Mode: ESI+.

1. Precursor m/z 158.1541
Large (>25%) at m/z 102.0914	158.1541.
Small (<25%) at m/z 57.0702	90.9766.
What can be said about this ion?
C9H20NO+; most likely C9H19NO as [M+H]+. No structure assigned. Confidence 0.99. Retention time: 19.1 min.
Possible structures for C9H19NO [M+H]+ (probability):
- 0.04 3-methyl-N-(2-methylpropyl)butanamide, CC(C)CNC(=O)CC(C)C
- 0.04 N,N-dibutylformamide, CCCCN(C=O)CCCC
- 0.04 N-(2-methylpropyl)pentanamide, CCCCC(=O)NCC(C)C
- 0.88 not listed

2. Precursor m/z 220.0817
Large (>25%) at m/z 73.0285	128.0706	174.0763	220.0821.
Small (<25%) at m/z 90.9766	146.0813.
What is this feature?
Assigned ions: 174.0763 C7H12NO4+, 146.0813 C6H12NO3+, 128.0706 C6H10NO2+, 73.0285 C3H5O2+. C8H14NO6+; most likely C8H13NO6 as [M+H]+. No structure assigned. Class: Carboxylic acids and derivatives. Confidence 0.94. Retention time: 19.1 min.

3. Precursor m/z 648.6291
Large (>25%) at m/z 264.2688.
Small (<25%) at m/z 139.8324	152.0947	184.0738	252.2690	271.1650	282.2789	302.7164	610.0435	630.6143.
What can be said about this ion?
Head-group and chain ions give ceramide: Cer 18:1;O2/24:1, C42H81NO3, [M+H]+. Retention time: 19.1 min.

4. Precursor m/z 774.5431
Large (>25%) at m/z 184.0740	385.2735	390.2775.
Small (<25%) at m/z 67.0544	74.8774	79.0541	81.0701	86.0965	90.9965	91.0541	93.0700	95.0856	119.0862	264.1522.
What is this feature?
Fragments: 390.2775 C20H41NO4P+, 385.2735 C25H37O3+, 184.0740 C5H15NO4P+. The ion is C45H77NO7P+. Class: Glycerophospholipids. Confidence 0.94. Retention time: 19.1 min.

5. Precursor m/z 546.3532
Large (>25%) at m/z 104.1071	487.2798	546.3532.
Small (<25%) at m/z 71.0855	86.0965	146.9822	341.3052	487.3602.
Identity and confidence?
Fragments: 487.2798 C23H45NaO7P+, 104.1071 C5H14NO+. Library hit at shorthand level: LPC 18:0 | C26H54NO7P | [M+Na]+. Retention time: 19.1 min.

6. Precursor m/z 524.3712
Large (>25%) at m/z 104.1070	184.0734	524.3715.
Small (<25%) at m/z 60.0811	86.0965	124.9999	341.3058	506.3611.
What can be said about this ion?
Fragments are those of a lysophosphatidylcholine. Mass fits LPC 18:0, C26H54NO7P, as [M+H]+. Retention time: 19.2 min.

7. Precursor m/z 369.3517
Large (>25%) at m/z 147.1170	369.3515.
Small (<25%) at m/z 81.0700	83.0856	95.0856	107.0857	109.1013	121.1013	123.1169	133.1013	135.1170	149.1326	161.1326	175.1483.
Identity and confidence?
The ion is C27H45+. Class: Steroids and steroid derivatives. Confidence 1.00. Retention time: 19.1 min.

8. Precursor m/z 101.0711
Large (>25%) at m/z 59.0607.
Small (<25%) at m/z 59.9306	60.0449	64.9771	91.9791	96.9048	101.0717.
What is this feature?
Fragment formulas: 60.0449 C2H6NO+, 59.0607 C2H7N2+. The ion is C4H9N2O+. Confidence 1.00. Retention time: 19.1 min.

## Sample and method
MS platform: Q Exactive HF
Preparation in this study: Untargeted LC-MS on Q Exactive HF with data-dependent acquisition, reversed-phase and HILIC, positive mode.
Run details: run type: pooled QC; method: reversed-phase LC, positive mode, DDA
Data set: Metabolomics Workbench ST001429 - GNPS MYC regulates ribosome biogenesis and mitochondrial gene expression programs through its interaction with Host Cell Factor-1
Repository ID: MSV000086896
